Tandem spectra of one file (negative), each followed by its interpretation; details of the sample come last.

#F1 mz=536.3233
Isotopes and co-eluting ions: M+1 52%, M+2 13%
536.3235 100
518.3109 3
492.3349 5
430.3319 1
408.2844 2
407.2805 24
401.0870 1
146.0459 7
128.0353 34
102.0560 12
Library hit: Glu-CA; C29H47NO8; [M-H]-; CC(CCC(=O)NC(CCC(=O)O)C(=O)O)C1CCC2C3C(O)CC4CC(O)CCC4(C)C3CC(O)C12C. Could also be Glu-aMCA (CC(CCC(=O)NC(CCC(=O)O)C(=O)O)C1CCC2C3C(O)C(O)C4CC(O)CCC4(C)C3CCC12C). It comes off at 682 s. CE 30.
Peak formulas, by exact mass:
- 536.3235 = precursor
- 518.3109 = C29H44NO7- loss of H2O
- 492.3349 = C28H46NO6- loss of CO2
- 430.3319 = C27H44NO3-
- 407.2805 = C24H39O5-
- 146.0459 = C5H8NO4-
- 128.0353 = C5H6NO3-
- 102.0560 = C4H8NO2-

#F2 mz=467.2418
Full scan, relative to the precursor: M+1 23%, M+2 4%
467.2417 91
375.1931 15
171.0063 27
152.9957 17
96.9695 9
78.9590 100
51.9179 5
C21H40O9P-; most likely C21H41O9P as [M-H]-. No structure assigned. It comes off at 676 s. CE 30.
Peak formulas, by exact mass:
- 467.2417 = precursor
- 375.1931 = C18H32O6P- loss of C3H8O3
- 171.0063 = C3H8O6P-
- 152.9957 = C3H6O5P-
- 96.9695 = H2O4P-
- 78.9590 = O3P-

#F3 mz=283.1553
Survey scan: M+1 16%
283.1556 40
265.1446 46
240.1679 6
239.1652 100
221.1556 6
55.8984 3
C15H23O5-; most likely C15H24O5 as [M-H]-. No structure assigned. It comes off at 673 s. CE 30.
Peak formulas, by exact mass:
- 283.1556 = precursor
- 265.1446 = C15H21O4- loss of H2O
- 239.1652 = C14H23O3- loss of CO2
- 221.1556 = C14H21O2- loss of CH2O3
Ranked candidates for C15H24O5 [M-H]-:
- Dayaolingzhilactone A, CC1=C(C)C(O)(CCCCCCCCC(=O)O)OC1=O 0.29
- CC1CCC2(C(C)C(=O)O)OC2C(C)C1CCC(=O)O 0.17
- none of these 0.54

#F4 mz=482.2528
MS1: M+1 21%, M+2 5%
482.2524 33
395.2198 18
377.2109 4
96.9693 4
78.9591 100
C21H41NO9P-; most likely C21H42NO9P as [M-H]-. No structure assigned. Likely class: Glycerophospholipids. It comes off at 682 s. CE 30.
Peak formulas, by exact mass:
- 482.2524 = precursor
- 395.2198 = C18H36O7P- loss of C3H5NO2
- 377.2109 = C18H34O6P-
- 78.9591 = O3P-
Ranked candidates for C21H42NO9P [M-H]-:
- 1-(2-methoxy-6Z-tetradecenyl)-glycero-3-phosphoserine, CCCCCCCC=CCCCC(COCC(O)COP(=O)(O)OCC(N)C(=O)O)OC 0.44
- none of these 0.56

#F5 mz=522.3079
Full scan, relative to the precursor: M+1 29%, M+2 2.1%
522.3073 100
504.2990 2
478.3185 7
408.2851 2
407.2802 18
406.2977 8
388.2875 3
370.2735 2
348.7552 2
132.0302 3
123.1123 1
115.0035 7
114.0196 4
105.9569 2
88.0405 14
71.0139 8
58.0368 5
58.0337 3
[M-H]- of C28H45NO8. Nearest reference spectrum Asp-CA, CC(CCC(=O)NC(CC(=O)O)C(=O)O)C1CCC2C3C(O)CC4CC(O)CCC4(C)C3CC(O)C12C; the fit is partial, so an isomer is as likely. Could also be Asp-bMCA (CC(CCC(=O)NC(CC(=O)O)C(=O)O)C1CCC2C3C(O)C(O)C4CC(O)CCC4(C)C3CCC12C). It comes off at 678 s. CE 30.
Peak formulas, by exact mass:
- 522.3073 = precursor
- 504.2990 = C28H42NO7- loss of H2O
- 478.3185 = C27H44NO6- loss of CO2
- 407.2802 = C24H39O5-
- 406.2977 = C24H40NO4-
- 388.2875 = C24H38NO3-
- 370.2735 = C24H36NO2-
- 132.0302 = C4H6NO4-
- 115.0035 = C4H3O4-
- 114.0196 = C4H4NO3-
- 88.0405 = C3H6NO2-

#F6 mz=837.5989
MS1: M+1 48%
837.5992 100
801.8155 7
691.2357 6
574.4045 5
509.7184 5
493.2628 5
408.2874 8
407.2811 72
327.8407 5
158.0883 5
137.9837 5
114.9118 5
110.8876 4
Unknown. It comes off at 667 s. CE 30.

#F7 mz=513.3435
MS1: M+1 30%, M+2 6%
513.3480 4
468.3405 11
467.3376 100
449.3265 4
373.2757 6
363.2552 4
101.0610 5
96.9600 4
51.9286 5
Composition C28H49O8-; not identified further. Likely class: Steroids and steroid derivatives. It comes off at 674 s. CE 30.
Peak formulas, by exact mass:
- 513.3480 = precursor
- 467.3376 = C27H47O6- loss of CH2O2
- 449.3265 = C27H45O5- loss of CH2O2 + H2O
- 363.2552 = C22H35O4-
- 101.0610 = C5H9O2-

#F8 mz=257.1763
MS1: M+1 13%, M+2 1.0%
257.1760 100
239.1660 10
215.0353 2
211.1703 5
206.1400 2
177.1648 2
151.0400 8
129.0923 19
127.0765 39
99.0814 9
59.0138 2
Composition C14H25O4-; not identified further. Likely class: Fatty Acyls. It comes off at 677 s. CE 30.
Peak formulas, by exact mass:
- 257.1760 = precursor
- 239.1660 = C14H23O3- loss of H2O
- 211.1703 = C13H23O2- loss of CH2O2
- 177.1648 = C13H21- loss of CH4O4
- 129.0923 = C7H13O2-
- 127.0765 = C7H11O2-
- 99.0814 = C6H11O-
- 59.0138 = C2H3O2-

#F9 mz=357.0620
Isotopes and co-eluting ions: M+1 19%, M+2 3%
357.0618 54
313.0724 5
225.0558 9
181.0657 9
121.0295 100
C18H13O8-; most likely C18H14O8 as [M-H]-. No structure assigned. It comes off at 667 s. CE 30.
Peak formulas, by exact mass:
- 357.0618 = precursor
- 313.0724 = C17H13O6- loss of CO2
- 225.0558 = C14H9O3-
- 181.0657 = C13H9O-
- 121.0295 = C7H5O2-
Ranked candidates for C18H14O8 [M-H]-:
- 4-[2-(4-carboxybenzoyl)oxyethoxycarbonyl]benzoic acid, O=C(O)c1ccc(C(=O)OCCOC(=O)c2ccc(C(=O)O)cc2)cc1 0.30
- 3-[2-(3-carboxybenzoyl)oxyethoxycarbonyl]benzoic acid, O=C(O)c1cccc(C(=O)OCCOC(=O)c2cccc(C(=O)O)c2)c1 0.05
- none of these 0.65

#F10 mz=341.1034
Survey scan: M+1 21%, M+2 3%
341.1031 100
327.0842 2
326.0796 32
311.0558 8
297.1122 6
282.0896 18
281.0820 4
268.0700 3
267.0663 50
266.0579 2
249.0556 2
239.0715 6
Composition C19H17O6-; not identified further. Likely class: Stilbenes. It comes off at 670 s. CE 30.
Peak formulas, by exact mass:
- 341.1031 = precursor
- 326.0796 = C18H14O6-•
- 311.0558 = C17H11O6- loss of C2H6
- 297.1122 = C18H17O4- loss of CO2
- 282.0896 = C17H14O4-•
- 281.0820 = C17H13O4- loss of C2H4O2
- 267.0663 = C16H11O4- loss of C3H6O2
- 249.0556 = C16H9O3- loss of C3H8O3
- 239.0715 = C15H11O3-

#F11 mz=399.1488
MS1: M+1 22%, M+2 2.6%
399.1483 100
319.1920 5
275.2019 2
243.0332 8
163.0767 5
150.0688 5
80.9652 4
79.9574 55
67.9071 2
C19H27O7S-; most likely C19H28O7S as [M-H]-. No structure assigned. Likely class: Benzopyrans. It comes off at 682 s. CE 30.
Peak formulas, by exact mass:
- 399.1483 = precursor
- 319.1920 = C19H27O4- loss of SO3
- 243.0332 = C10H11O5S-
- 163.0767 = C10H11O2-
- 80.9652 = HO3S-
Ranked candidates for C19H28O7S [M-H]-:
- Cc1c(C)c2c(c(C)c1OS(=O)(=O)O)CCC(C)(CCCC(C)C(=O)O)O2 (in silico) 0.23
- none of these 0.77

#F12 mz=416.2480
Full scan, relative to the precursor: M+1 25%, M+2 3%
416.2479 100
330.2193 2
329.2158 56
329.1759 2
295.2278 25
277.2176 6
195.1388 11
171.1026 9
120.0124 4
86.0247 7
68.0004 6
C21H38NO5S-; most likely C21H39NO5S as [M-H]-. No structure assigned. Likely class: Fatty Acyls. It comes off at 682 s. CE 30.
Peak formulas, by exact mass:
- 416.2479 = precursor
- 329.2158 = C18H33O3S- loss of C3H5NO2
- 295.2278 = C18H31O3-
- 277.2176 = C18H29O2-
- 195.1388 = C12H19O2-
- 171.1026 = C9H15O3-
- 120.0124 = C3H6NO2S-
- 86.0247 = C3H4NO2-

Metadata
MS platform: Thermo Scientific Q Exactive Plus
Accession: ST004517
